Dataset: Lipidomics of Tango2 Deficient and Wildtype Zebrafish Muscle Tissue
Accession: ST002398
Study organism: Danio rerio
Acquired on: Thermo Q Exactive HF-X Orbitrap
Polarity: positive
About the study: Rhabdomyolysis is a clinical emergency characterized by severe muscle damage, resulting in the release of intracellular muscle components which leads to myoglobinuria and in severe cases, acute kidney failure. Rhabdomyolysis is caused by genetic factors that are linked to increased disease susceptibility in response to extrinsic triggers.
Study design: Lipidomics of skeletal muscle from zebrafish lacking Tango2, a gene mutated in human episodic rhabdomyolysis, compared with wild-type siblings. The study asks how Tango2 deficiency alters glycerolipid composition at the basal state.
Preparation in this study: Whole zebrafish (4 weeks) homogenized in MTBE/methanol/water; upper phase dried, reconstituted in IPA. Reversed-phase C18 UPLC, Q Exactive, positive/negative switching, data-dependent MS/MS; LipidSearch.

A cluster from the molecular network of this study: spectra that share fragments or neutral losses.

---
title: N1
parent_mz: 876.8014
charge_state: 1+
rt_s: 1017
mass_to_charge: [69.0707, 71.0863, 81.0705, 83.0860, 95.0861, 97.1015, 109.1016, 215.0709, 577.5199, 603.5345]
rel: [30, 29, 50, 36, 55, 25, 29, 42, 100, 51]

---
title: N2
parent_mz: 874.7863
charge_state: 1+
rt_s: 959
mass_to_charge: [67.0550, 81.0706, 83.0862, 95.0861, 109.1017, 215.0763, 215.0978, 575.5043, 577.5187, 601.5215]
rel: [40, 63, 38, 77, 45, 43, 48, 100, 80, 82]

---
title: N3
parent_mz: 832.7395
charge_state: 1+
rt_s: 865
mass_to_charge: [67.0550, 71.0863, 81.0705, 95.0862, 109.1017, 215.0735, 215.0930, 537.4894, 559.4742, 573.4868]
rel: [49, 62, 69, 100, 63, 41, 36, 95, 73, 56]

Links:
N1 - N2: 2.0151 (+H2)
N2 - N3: 42.0468 (+C3H6)

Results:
N1: Fragments: 577.5199 C37H69O4+, 215.0709 C13H11O3+, 95.0861 C7H11+, 81.0705 C6H9+. [M+NH4]+ of TG 52:2, C55H102O6 (rule-based lipid annotation).
N2: [M+NH4]+ of TG 52:3, C55H100O6 (rule-based lipid annotation).
N3: Fragment formulas: 537.4894 C34H65O4+, 95.0862 C7H11+. The ion is C52H98NO6+.
